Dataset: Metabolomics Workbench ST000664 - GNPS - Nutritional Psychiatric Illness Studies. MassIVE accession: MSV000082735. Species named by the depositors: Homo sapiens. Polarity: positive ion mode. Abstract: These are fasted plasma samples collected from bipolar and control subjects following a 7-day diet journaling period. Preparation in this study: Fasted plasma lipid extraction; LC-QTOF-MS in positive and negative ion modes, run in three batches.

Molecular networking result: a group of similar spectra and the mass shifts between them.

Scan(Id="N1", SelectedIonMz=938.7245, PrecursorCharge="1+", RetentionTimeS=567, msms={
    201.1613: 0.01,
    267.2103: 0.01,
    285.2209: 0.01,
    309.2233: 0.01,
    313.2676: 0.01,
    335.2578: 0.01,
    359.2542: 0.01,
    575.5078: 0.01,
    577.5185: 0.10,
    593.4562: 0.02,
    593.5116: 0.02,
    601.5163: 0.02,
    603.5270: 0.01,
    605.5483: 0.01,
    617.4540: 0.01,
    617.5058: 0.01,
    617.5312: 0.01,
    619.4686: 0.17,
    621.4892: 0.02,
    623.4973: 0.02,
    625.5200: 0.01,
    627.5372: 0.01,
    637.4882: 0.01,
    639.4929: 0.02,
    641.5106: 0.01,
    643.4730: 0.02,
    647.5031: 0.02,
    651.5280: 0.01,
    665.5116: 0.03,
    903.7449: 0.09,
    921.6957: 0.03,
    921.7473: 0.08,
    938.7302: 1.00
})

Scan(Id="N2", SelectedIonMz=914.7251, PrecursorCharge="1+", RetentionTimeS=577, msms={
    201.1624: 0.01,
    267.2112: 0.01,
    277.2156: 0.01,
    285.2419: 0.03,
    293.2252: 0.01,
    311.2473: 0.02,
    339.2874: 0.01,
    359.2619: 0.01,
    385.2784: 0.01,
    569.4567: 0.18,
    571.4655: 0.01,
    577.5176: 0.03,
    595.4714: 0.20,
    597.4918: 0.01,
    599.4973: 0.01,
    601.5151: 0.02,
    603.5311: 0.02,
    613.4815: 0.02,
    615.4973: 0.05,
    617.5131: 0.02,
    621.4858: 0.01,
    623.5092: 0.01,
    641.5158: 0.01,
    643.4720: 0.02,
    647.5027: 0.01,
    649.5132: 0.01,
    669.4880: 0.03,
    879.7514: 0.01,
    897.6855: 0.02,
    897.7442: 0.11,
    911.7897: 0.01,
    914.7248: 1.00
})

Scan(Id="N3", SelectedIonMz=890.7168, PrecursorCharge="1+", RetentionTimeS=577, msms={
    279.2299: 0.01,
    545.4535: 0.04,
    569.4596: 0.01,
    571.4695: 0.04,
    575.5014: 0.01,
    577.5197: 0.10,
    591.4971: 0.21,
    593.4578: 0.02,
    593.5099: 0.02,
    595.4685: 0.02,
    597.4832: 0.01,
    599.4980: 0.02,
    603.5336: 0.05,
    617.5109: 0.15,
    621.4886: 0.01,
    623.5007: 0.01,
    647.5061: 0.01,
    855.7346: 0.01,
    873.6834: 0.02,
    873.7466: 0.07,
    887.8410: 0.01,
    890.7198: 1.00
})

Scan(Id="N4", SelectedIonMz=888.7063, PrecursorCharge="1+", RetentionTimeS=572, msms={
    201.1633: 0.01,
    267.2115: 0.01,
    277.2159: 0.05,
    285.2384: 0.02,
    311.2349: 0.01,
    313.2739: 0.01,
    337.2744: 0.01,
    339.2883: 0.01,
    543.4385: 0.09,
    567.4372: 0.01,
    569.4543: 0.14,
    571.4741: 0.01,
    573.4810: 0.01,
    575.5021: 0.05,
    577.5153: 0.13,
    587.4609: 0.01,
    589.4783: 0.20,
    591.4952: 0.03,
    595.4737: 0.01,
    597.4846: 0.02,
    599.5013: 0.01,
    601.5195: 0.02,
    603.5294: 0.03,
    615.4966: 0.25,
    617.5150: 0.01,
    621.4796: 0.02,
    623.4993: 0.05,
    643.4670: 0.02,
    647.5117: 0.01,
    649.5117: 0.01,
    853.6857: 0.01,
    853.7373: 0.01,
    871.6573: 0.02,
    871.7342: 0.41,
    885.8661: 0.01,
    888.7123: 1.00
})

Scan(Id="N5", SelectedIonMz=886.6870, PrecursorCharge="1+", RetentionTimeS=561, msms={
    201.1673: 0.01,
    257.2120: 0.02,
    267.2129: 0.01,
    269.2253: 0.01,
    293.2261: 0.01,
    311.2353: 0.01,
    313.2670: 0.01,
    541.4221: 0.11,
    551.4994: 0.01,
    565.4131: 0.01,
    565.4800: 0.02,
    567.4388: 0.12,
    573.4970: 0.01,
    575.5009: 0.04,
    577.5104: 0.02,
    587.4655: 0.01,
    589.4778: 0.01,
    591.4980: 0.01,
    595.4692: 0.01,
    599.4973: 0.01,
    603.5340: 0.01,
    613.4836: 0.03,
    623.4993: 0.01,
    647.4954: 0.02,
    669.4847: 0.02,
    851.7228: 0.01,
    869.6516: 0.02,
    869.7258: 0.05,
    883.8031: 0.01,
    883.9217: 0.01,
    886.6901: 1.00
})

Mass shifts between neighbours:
N3 - N4: 2.0105 (+H2)
N2 - N4: 26.0188 (+C2H2)
N1 - N4: 50.0182 (+C4H2)
N4 - N5: 2.0193 (+H2)

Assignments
N3: Ion formula probably C57H96NO6+.
N4: Level 3: TG 54:10 | C57H90O6 | [M+NH4]+.
N2: Lipid: TG 56:11 (C59H92O6, [M+NH4]+).
N1: Lipid: TG 58:13 (C61H92O6, [M+NH4]+).
N5: Level 3: TG 54:11 | C57H88O6 | [M+NH4]+.
